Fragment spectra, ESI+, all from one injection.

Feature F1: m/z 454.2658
main peaks [above 25% of base peak]: m/z 70.0650 [C4H8N+]	129.1022 [C6H13N2O+]	215.1392 [C10H19N2O3+]	454.2671 [C21H36N5O6+ precursor]
other peaks [below 25%]: m/z 84.0443	84.0807 [C5H10N+]	86.0963	111.0916	139.0866	147.1128	169.1336	183.1493	211.1442	214.0976	222.1240	240.1345 [C11H18N3O3+]	244.1658	254.1502	260.1033	309.1926	337.1878	341.2191	355.1987	408.2614	436.2567
Assignment: C21H36N5O6+; most likely C21H35N5O6 as [M+H]+. No structure assigned. Elutes at 3.5 min.
Candidates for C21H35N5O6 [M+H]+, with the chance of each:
  0.21 CC(C)C(NC(=O)C1CCCN1C(=O)C(CCCCN)NC(=O)C1CCC(=O)N1)C(=O)O (in silico)
  0.79 something else

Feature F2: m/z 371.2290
main peaks [above 25% of base peak]: m/z 84.0808 [C5H10N+]	129.1023 [C6H13N2O+]	240.1344 [C11H18N3O3+]	371.2293 [C17H31N4O5+ precursor]
other peaks [below 25%]: m/z 84.0444 [C4H6NO+]	86.0965 [C5H12N+]	101.1074	111.0917	112.0758	126.0914	132.1020	139.0867 [C7H11N2O+]	154.0865	195.1130	222.1239 [C11H16N3O2+]	223.1079 [C11H15N2O3+]	258.1450 [C11H20N3O4+]	260.1973	270.1815	335.2080	353.2187
Assignment: Ion formula C17H31N4O5+; adduct and structure open. Elutes at 3.4 min.
Candidates, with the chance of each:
  0.06 Glu-Lys-Leu, CC(C)CC(NC(=O)C(CCCCN)NC(=O)C(N)CCC(=O)O)C(=O)O as [M+H-H2O]+
  0.04 CC(C)CC(NC(=O)C(CCCCN)NC(=O)C1CCC(=O)N1)C(=O)O as [M+H]+ (in silico)
  0.04 Glu-Lys-Ile, CCC(C)C(NC(=O)C(CCCCN)NC(=O)C(N)CCC(=O)O)C(=O)O as [M+H-H2O]+
  0.86 something else

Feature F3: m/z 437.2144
main peaks [above 25% of base peak]: m/z 110.0714 [C5H8N3+]	156.0769 [C6H10N3O2+]	437.2150 [C19H29N6O6+ precursor]
other peaks [below 25%]: m/z 69.0699	83.0604	84.0444	86.0965 [C5H12N+]	93.0448	95.0604	141.0659	143.1181	169.0610	247.1555	251.1505	254.1502	269.1610 [C12H21N4O3+]	391.2096 [C18H27N6O4+]	419.2043 [C19H27N6O5+]
Assignment: Ion formula C19H29N6O6+; adduct and structure open. Class: Polypeptides. Elutes at 3.4 min.

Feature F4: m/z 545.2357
main peaks [above 25% of base peak]: m/z 125.0710 [C6H9N2O+]	159.0918 [C10H11N2+]	256.1445 [C15H18N3O+]	284.1395 [C16H18N3O2+]	399.1666 [C20H23N4O5+]	545.2357 [C25H33N6O8+ precursor]
other peaks [below 25%]: m/z 84.0444 [C4H6NO+]	86.0965 [C5H12N+]	97.0761 [C5H9N2+]	102.0550 [C4H8NO2+]	130.0500 [C5H8NO3+]	130.0652 [C9H8N+]	132.0809 [C9H10N+]	147.0765 [C5H11N2O3+]	170.0602 [C11H8NO+]	185.0559 [C7H9N2O4+]	187.0868 [C11H11N2O+]	197.0922 [C9H13N2O3+]	211.1232 [C14H15N2+]	245.0769 [C9H13N2O6+]	262.1035 [C9H16N3O6+]	285.0872	302.1138 [C15H16N3O4+]	327.1376	431.1564 [C20H23N4O7+]	448.1830 [C20H26N5O7+]	527.2263	528.2089 [C25H30N5O8+]
Assignment: C25H33N6O8+; most likely C25H32N6O8 as [M+H]+. No structure assigned. Class: Polypeptides. Elutes at 3.5 min.
Candidates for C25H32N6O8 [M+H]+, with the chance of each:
  0.21 NC(=O)CCC(NC(=O)C(CC(=O)O)NC(=O)C(Cc1c[nH]c2ccccc12)NC(=O)C1CCCN1)C(=O)O (in silico)
  0.79 something else

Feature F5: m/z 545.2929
main peaks [above 25% of base peak]: m/z 215.1393 [C10H19N2O3+]	230.1139 [C9H16N3O4+]	316.1871 [C14H26N3O5+]	331.1617 [C13H23N4O6+]	527.2830 [C23H39N6O8+]
other peaks [below 25%]: m/z 74.0601 [C3H8NO+]	84.0445 [C4H6NO+]	101.0711	119.0817 [C4H11N2O2+]	140.0708	153.1025 [C8H13N2O+]	171.1131 [C8H15N2O2+]	178.0501	181.0974 [C9H13N2O2+]	195.0767 [C9H11N2O3+]	199.1080 [C9H15N2O3+]	202.1189	212.1033	213.0873	252.0982 [C11H14N3O4+]	270.1088	285.1562	287.1353	296.1246 [C13H18N3O5+]	298.1765 [C14H24N3O4+]	313.1511	314.1351 [C13H20N3O6+]	545.2936 [C23H41N6O9+ precursor]
Assignment: C23H41N6O9+; most likely C23H40N6O9 as [M+H]+. No structure assigned. Class: Carboxylic acids and derivatives. Elutes at 3.6 min.
Candidates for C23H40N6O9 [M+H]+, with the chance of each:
  0.22 CC(C)C(NC(=O)C1CCCN1C(=O)C(NC(=O)C(CCC(N)=O)NC(=O)C(N)C(C)O)C(C)O)C(=O)O (in silico)
  0.78 something else

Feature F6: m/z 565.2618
main peaks [above 25% of base peak]: m/z 331.1615 [C13H23N4O6+]
other peaks [below 25%]: m/z 84.0808	90.0549	117.0659	136.0758 [C8H10NO+]	145.0609 [C5H9N2O3+]	147.0765	157.0973 [C7H13N2O2+]	167.0816	185.0923 [C8H13N2O3+]	207.1129 [C11H15N2O2+]	224.1031	234.1086 [C8H16N3O5+]	235.1078	242.1138	244.0931	313.1508 [C13H21N4O5+]	332.1606	419.1934	476.2140	494.2244	547.2516	565.2617 [C25H37N6O9+ precursor]
Assignment: C25H37N6O9+; most likely C25H36N6O9 as [M+H]+. No structure assigned. Class: Polypeptides. Elutes at 3.5 min.
Candidates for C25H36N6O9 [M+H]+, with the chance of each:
  0.10 CC(N)C(=O)NC(Cc1ccc(O)cc1)C(=O)N1CCCC1C(=O)NC(CO)C(=O)NCC(=O)NC(C)C(=O)O (in silico)
  0.03 CC(NC(=O)CNC(=O)C(CO)NC(=O)C1CCCN1C(=O)C(C)NC(=O)C(N)Cc1ccc(O)cc1)C(=O)O (in silico)
  0.87 something else

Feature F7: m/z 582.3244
main peaks [above 25% of base peak]: m/z 129.1023 [C6H13N2O+]	582.3250 [C26H44N7O8+ precursor]
other peaks [below 25%]: m/z 84.0444 [C4H6NO+]	84.0808 [C5H10N+]	101.1073	129.0659 [C5H9N2O2+]	139.0867	169.1337	195.0765	195.1129	212.1032	215.1392 [C10H19N2O3+]	222.1237	226.1550	239.1505	240.0980	240.1344 [C11H18N3O3+]	254.1500	325.2237	343.2344 [C16H31N4O4+]	350.1824	351.1667 [C16H23N4O5+]	368.1934 [C16H26N5O5+]	465.2460 [C21H33N6O6+]	483.2563	536.3199	564.3145	565.2990
Assignment: C26H44N7O8+; most likely C26H43N7O8 as [M+H]+. No structure assigned. Class: Polypeptides. Elutes at 3.6 min.

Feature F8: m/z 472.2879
main peaks [above 25% of base peak]: m/z 472.2884 [C20H38N7O6+ precursor]
other peaks [below 25%]: m/z 70.0652 [C4H8N+]	71.0492	72.0808	86.0965	98.0601 [C5H8NO+]	112.0870 [C5H10N3+]	115.0867 [C5H11N2O+]	124.1122 [C8H14N+]	140.0820 [C6H10N3O+]	152.1072	155.1180 [C8H15N2O+]	157.1086 [C6H13N4O+]	168.1498 [C9H18N3+]	169.1338 [C9H17N2O+]	173.0923 [C7H13N2O3+]	197.1288 [C10H17N2O2+]	211.1556 [C10H19N4O+]	217.1186	228.1822 [C10H22N5O+]	239.1506 [C11H19N4O2+]	244.1295	256.1771 [C11H22N5O2+]	371.2408 [C16H31N6O4+]	410.2881 [C19H36N7O3+]	428.2622	454.2783 [C20H36N7O5+]	455.2619 [C20H35N6O6+]
Assignment: C20H38N7O6+; most likely C20H37N7O6 as [M+H]+. No structure assigned. Elutes at 3.4 min.
Candidates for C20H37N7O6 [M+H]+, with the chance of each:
  0.15 CC(C)C(NC(=O)C(N)CCCNC(=N)N)C(=O)N1CCCC1C(=O)NC(C(=O)O)C(C)O (in silico)
  0.85 something else

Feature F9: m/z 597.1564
main peaks [above 25% of base peak]: m/z 97.0285 [C5H5O2+]	136.0619 [C5H6N5+]	268.1042	462.1027
other peaks [below 25%]: m/z 181.0497	250.0937 [C10H12N5O3+]	309.0372	327.0480	330.0602	348.0709	444.0919	597.1573 [C20H26N10O10P+ precursor]
Assignment: C20H26N10O10P+; most likely C20H25N10O10P as [M+H]+. No structure assigned. Class: Purine nucleotides. Elutes at 3.6 min.
Candidates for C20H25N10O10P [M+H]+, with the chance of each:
  0.46 Nc1ncnc2c1ncn2C1OC(COP(=O)(O)OC2C(CO)OC(n3cnc4c(N)ncnc43)C2O)C(O)C1O
  0.18 Nc1ncnc2c1ncn2C1OC(COP(=O)(O)OC2C(O)C(CO)OC2n2cnc3c(N)ncnc32)C(O)C1O
  0.03 Nc1ncnc2c1ncn2C1OC(COP(=O)(O)OCC2OC(n3cnc4c(N)ncnc43)C(O)C2O)C(O)C1O
  0.03 Nc1ncnc2c1ncn2C1OC(CO)C(OP(=O)(O)OC2C(CO)OC(n3cnc4c(N)ncnc43)C2O)C1O
  0.30 something else

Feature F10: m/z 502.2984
main peaks [above 25% of base peak]: m/z 502.2985 [C21H40N7O7+ precursor]
other peaks [below 25%]: m/z 69.0699 [C5H9+]	70.0652 [C4H8N+]	72.0808 [C4H10N+]	86.0965 [C5H12N+]	112.0870 [C5H10N3+]	115.0867 [C5H11N2O+]	116.0707 [C5H10NO2+]	142.0976 [C6H12N3O+]	157.1086 [C6H13N4O+]	158.0926 [C6H12N3O2+]	175.1191 [C6H15N4O2+]	185.1651 [C10H21N2O+]	213.1600 [C11H21N2O2+]	230.1136 [C9H16N3O4+]	231.0979	239.1504 [C11H19N4O2+]	256.0932	257.1609 [C11H21N4O3+]	273.1195 [C10H17N4O5+]	290.1460 [C10H20N5O5+]	341.2660 [C16H33N6O2+]	352.2348 [C17H30N5O3+]	369.2613 [C17H33N6O3+]	372.1883 [C15H26N5O6+]	387.2719 [C17H35N6O4+]	389.2150 [C15H29N6O6+]	485.2722 [C21H37N6O7+]
Assignment: C21H40N7O7+; most likely C21H39N7O7 as [M+H]+. No structure assigned. Elutes at 3.5 min.
Candidates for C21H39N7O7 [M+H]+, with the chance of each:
  0.15 CCC(C)C(N)C(=O)NC(C(=O)NC(CCCNC(=N)N)C(=O)NC(CC(=O)O)C(=O)O)C(C)C (in silico)
  0.85 something else

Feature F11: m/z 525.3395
main peaks [above 25% of base peak]: m/z 244.1657 [C11H22N3O3+]	341.2188 [C16H29N4O4+]	525.3402 [C25H45N6O6+ precursor]
other peaks [below 25%]: m/z 70.0651 [C4H8N+]	84.0807 [C5H10N+]	86.0964 [C5H12N+]	98.0600	101.1073	110.0712 [C5H8N3+]	111.0746	126.0549	129.1022 [C6H13N2O+]	130.0862 [C6H12NO2+]	147.1129 [C6H15N2O2+]	157.1336 [C8H17N2O+]	185.1286	195.1129	213.1236	226.1551 [C11H20N3O2+]	282.1814	323.2080 [C16H27N4O3+]
Assignment: C25H45N6O6+; most likely C25H44N6O6 as [M+H]+. No structure assigned. Class: Polypeptides. Elutes at 3.6 min.
Candidates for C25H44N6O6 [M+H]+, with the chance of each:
  0.15 CCC(C)C(NC(=O)C(C)N)C(=O)N1CCCC1C(=O)N1CCCC1C(=O)NC(CCCCN)C(=O)O (in silico)
  0.09 CC(C)CC(NC(=O)C(C)N)C(=O)N1CCCC1C(=O)N1CCCC1C(=O)NC(CCCCN)C(=O)O (in silico)
  0.76 something else

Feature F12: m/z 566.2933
main peaks [above 25% of base peak]: m/z 124.0871 [C6H10N3+]	227.1142 [C9H15N4O3+]	566.2943 [C25H40N7O8+ precursor]
other peaks [below 25%]: m/z 83.0604	86.0965 [C5H12N+]	152.0821	170.0926	176.1185 [C10H14N3+]	183.1495 [C10H19N2O+]	190.0978 [C10H12N3O+]	204.1135	209.1036 [C9H13N4O2+]	211.1444 [C11H19N2O2+]	235.1193 [C11H15N4O2+]	253.1299 [C11H17N4O3+]	263.1143 [C12H15N4O3+]	264.0982	281.1248 [C12H17N4O4+]	321.1199 [C14H17N4O5+]	338.1463 [C14H20N5O5+]	340.1873	356.1571 [C14H22N5O6+]	422.2042	463.2671	469.2412 [C20H33N6O7+]	479.2255 [C21H31N6O7+]	491.2618 [C23H35N6O6+]	548.2836 [C25H38N7O7+]
Assignment: C25H40N7O8+; most likely C25H39N7O8 as [M+H]+. No structure assigned. Class: Polypeptides. Elutes at 3.4 min.

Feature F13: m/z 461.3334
main peaks [above 25% of base peak]: m/z 86.0963 [C5H12N+]	231.1705 [C11H23N2O3+]
other peaks [below 25%]: m/z 69.0697	70.0650	72.0806 [C4H10N+]	84.0806	118.0861	129.1022	132.1018	185.1649 [C10H21N2O+]	213.1597	230.0775
Assignment: Ion formula C22H45N4O6+; adduct and structure open. Elutes at 3.6 min.

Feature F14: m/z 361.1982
main peaks [above 25% of base peak]: m/z 70.0651 [C4H8N+]	175.1191 [C6H15N4O2+]	361.1986 [C17H25N6O3+ precursor]
other peaks [below 25%]: m/z 86.0964 [C5H12N+]	97.0760	98.0601 [C5H8NO+]	112.0870 [C5H10N3+]	114.1025	115.0866 [C5H11N2O+]	116.0706 [C5H10NO2+]	130.0652 [C9H8N+]	130.0975 [C5H12N3O+]	132.0809	140.0819 [C6H10N3O+]	146.0601 [C9H8NO+]	157.1085 [C6H13N4O+]	158.0925 [C6H12N3O2+]	159.0918 [C10H11N2+]	170.0602	188.0708 [C11H10NO2+]	205.0972 [C11H13N2O2+]	282.1245	298.1665	299.1509	301.1662 [C16H21N4O2+]	302.1501 [C16H20N3O3+]	327.1454	344.1721 [C17H22N5O3+]
Assignment: C17H25N6O3+; most likely C17H24N6O3 as [M+H]+. No structure assigned. Class: Carboxylic acids and derivatives. Elutes at 3.5 min.
Candidates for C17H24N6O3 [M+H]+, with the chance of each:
  0.19 N=C(N)NCCCC(N)C(=O)NC(Cc1c[nH]c2ccccc12)C(=O)O
  0.81 something else

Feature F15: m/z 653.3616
main peaks [above 25% of base peak]: m/z 129.1024 [C6H13N2O+]	653.3623 [C29H49N8O9+ precursor]
other peaks [below 25%]: m/z 84.0444 [C4H6NO+]	84.0808 [C5H10N+]	129.0660 [C5H9N2O2+]	169.1338 [C9H17N2O+]	183.1495	189.1237	197.1288 [C10H17N2O2+]	212.1031	222.1239	239.1504	240.0982	240.1345 [C11H18N3O3+]	254.1502	286.1765	307.2133	325.2238 [C16H29N4O3+]	333.1563	351.1669	368.1934 [C16H26N5O5+]	396.2610	414.2717 [C19H36N5O5+]	437.2516	465.2463 [C21H33N6O6+]	467.2621	536.3199	564.3148 [C26H42N7O7+]
Assignment: C29H49N8O9+; most likely C29H48N8O9 as [M+H]+. No structure assigned. Class: Polypeptides. Elutes at 3.5 min.
Candidates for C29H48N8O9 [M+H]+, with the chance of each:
  0.10 CC(NC(=O)C(NC(=O)C1CCCN1C(=O)C(CCCCN)NC(=O)C(CCC(N)=O)NC(=O)C1CCC(=O)N1)C(C)C)C(=O)O (in silico)
  0.90 something else

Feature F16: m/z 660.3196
main peaks [above 25% of base peak]: m/z 660.3188 [C27H46N7O12+ precursor]
other peaks [below 25%]: m/z 84.0441 [C4H6NO+]	86.0962 [C5H12N+]	88.0391 [C3H6NO2+]	129.1020 [C6H13N2O+]	130.0497 [C5H8NO3+]	133.0605 [C4H9N2O3+]	157.0969 [C7H13N2O2+]	171.1125 [C8H15N2O2+]	227.0659 [C9H11N2O5+]	241.0815 [C10H13N2O5+]	244.0924 [C9H14N3O5+]	258.1081 [C10H16N3O5+]	259.0921 [C10H15N2O6+]	270.1805 [C13H24N3O3+]	272.1237 [C11H18N3O5+]	276.1186 [C10H18N3O6+]	314.0979 [C12H16N3O7+]	356.1088 [C14H18N3O8+]	374.1190 [C14H20N3O9+]	385.2081 [C17H29N4O6+]	391.1456 [C14H23N4O9+]	400.1824 [C16H26N5O7+]	490.2141 [C19H32N5O10+]	496.2393	513.2658	642.3082 [C27H44N7O11+]	643.2928 [C27H43N6O12+]
Assignment: C27H46N7O12+; most likely C27H45N7O12 as [M+H]+. No structure assigned. Class: Polypeptides. Elutes at 3.3 min.

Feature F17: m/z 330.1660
main peaks [above 25% of base peak]: m/z 60.0444 [C2H6NO+]	84.0444 [C4H6NO+]	86.0964 [C5H12N+]	106.0499 [C3H8NO3+]	197.1285 [C10H17N2O2+]
other peaks [below 25%]: m/z 69.0699	70.0651 [C4H8N+]	74.0600	84.0808	88.0393 [C3H6NO2+]	96.0444	113.0710	113.1074	120.0655	129.0659 [C5H9N2O2+]	141.0659 [C6H9N2O2+]	141.1022	144.0658	152.1070	183.1492	201.1232	211.1077	211.1441	217.1184 [C9H17N2O4+]	219.1339	225.1234 [C11H17N2O3+]	243.1340	312.1555 [C14H22N3O5+]
Assignment: Ion formula C14H24N3O6+; adduct and structure open. Class: Carboxylic acids and derivatives. Elutes at 3.4 min.
Candidates, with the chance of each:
  0.12 Glu-Leu-Ser, CC(C)CC(NC(=O)C(N)CCC(=O)O)C(=O)NC(CO)C(=O)O as [M+H-H2O]+
  0.07 CC(C)CC(NC(=O)C1CCC(=O)N1)C(=O)NC(CO)C(=O)O as [M+H]+ (in silico)
  0.04 Glu-Ile-Ser, CCC(C)C(NC(=O)C(N)CCC(=O)O)C(=O)NC(CO)C(=O)O as [M+H-H2O]+
  0.77 something else

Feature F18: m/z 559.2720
main peaks [above 25% of base peak]: m/z 110.0711 [C5H8N3+]	227.1137 [C9H15N4O3+]	397.2194 [C17H29N6O5+]	439.2301 [C19H31N6O6+]	523.2512 [C23H35N6O8+]
other peaks [below 25%]: m/z 83.0602 [C4H7N2+]	84.0805 [C5H10N+]	86.0962 [C5H12N+]	129.1020 [C6H13N2O+]	156.0766 [C6H10N3O2+]	209.1030 [C9H13N4O2+]	237.1229 [C12H17N2O3+]	251.1509 [C12H19N4O2+]	269.1498	308.1711	340.1973	350.2061	378.1776 [C17H24N5O5+]	416.1928 [C20H26N5O5+]	434.2031	475.2298 [C22H31N6O6+]	487.2303	505.2402 [C23H33N6O7+]	505.2776	523.2886	541.2615 [C23H37N6O9+]	541.3004	559.2647
Assignment: C23H39N6O10+; most likely C23H38N6O10 as [M+H]+. No structure assigned. Elutes at 3.5 min.

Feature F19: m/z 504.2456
main peaks [above 25% of base peak]: m/z 70.0651 [C4H8N+]	244.1294 [C10H18N3O4+]
other peaks [below 25%]: m/z 84.0444	130.0500 [C5H8NO3+]	136.0759 [C8H10NO+]	147.0766 [C5H11N2O3+]	227.1029 [C10H15N2O4+]	233.1287 [C13H17N2O2+]	261.1237 [C14H17N2O3+]	407.1931	504.2459 [C24H34N5O7+ precursor]
Assignment: C24H34N5O7+; most likely C24H33N5O7 as [M+H]+. No structure assigned. Class: Polypeptides. Elutes at 3.5 min.
Candidates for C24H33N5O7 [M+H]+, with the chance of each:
  0.23 NC(=O)CCC(NC(=O)C1CCCN1C(=O)C(Cc1ccc(O)cc1)NC(=O)C1CCCN1)C(=O)O (in silico)
  0.77 something else

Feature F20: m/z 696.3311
main peaks [above 25% of base peak]: m/z 110.0713 [C5H8N3+]	696.3320 [C29H46N9O11+ precursor]
other peaks [below 25%]: m/z 83.0603 [C4H7N2+]	86.0963 [C5H12N+]	93.0447 [C5H5N2+]	130.0499 [C5H8NO3+]	147.0765 [C5H11N2O3+]	156.0770 [C6H10N3O2+]	181.1085 [C8H13N4O+]	190.0612	207.0879 [C9H11N4O2+]	227.1027	235.0829 [C10H11N4O3+]	244.1294	253.0934	292.1042	304.1043	322.1152	340.1258	357.2137	389.1941	407.2045 [C18H27N6O5+]	417.1882 [C19H25N6O5+]	425.2149 [C18H29N6O6+]	435.1994 [C19H27N6O6+]	453.2099 [C19H29N6O7+]	559.2742	678.3211 [C29H44N9O10+]
Assignment: C29H46N9O11+; most likely C29H45N9O11 as [M+H]+. No structure assigned. Class: Polypeptides. Elutes at 3.5 min.

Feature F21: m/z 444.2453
main peaks [above 25% of base peak]: m/z 70.0652 [C4H8N+]	244.1293 [C10H18N3O4+]
other peaks [below 25%]: m/z 84.0445	86.0965 [C5H12N+]	87.0554	101.0710	115.0867	128.1071	130.0500 [C5H8NO3+]	147.0766 [C5H11N2O3+]	173.1286 [C8H17N2O2+]	201.1236	227.1029 [C10H15N2O4+]	229.1549	444.2457 [C19H34N5O7+ precursor]
Assignment: C19H34N5O7+; most likely C19H33N5O7 as [M+H]+. No structure assigned. Elutes at 3.6 min.

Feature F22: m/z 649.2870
main peaks [above 25% of base peak]: m/z 110.0714 [C5H8N3+]	269.1071	397.1659	649.2882 [C27H41N10O7S+ precursor]
other peaks [below 25%]: m/z 83.0604 [C4H7N2+]	84.0444 [C4H6NO+]	148.0871 [C8H10N3+]	156.0770 [C6H10N3O2+]	166.0614 [C7H8N3O2+]	181.0973	196.0906	203.0930 [C10H11N4O+]	208.1085	221.1035	235.1193	241.1121	251.0966	252.0804	253.1299	266.1254 [C11H16N5O3+]	294.1198 [C12H16N5O4+]	362.1290	363.1783	364.1622	379.1553	380.1395	381.1887	391.1733
Assignment: C27H41N10O7S+; most likely C27H40N10O7S as [M+H]+. No structure assigned. Class: Carboxylic acids and derivatives. Elutes at 3.5 min.
Candidates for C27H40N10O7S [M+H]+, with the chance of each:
  0.20 CSCCC(N)C(=O)NC(Cc1cnc[nH]1)C(=O)NC(CCC(N)=O)C(=O)N1CCCC1C(=O)NC(Cc1cnc[nH]1)C(=O)O (in silico)
  0.03 CSCCC(N)C(=O)NC(Cc1cnc[nH]1)C(=O)NC(CCC(N)=O)C(=O)NC(Cc1cnc[nH]1)C(=O)N1CCCC1C(=O)O (in silico)
  0.77 something else

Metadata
Acquired on: Orbitrap Fusion Lumos
Study design: Bifidobacterium longum was grown for 8 hours with or without a bile salt hydrolase inhibitor (GR-7) and with cholic acid and deoxycholic acid. The study examines how inhibiting bile salt hydrolase changes the metabolome, with media and blank controls.
Preparation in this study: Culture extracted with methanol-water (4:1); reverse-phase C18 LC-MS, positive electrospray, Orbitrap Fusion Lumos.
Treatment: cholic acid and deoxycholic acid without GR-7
Run type: medium control
Method: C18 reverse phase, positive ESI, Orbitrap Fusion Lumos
Extract: methanol-water (4:1)
Material: culture
Dataset: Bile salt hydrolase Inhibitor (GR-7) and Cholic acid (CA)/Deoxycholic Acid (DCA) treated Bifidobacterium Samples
Tags: Bifidobacterium, Bile Acids, GR-7
Repository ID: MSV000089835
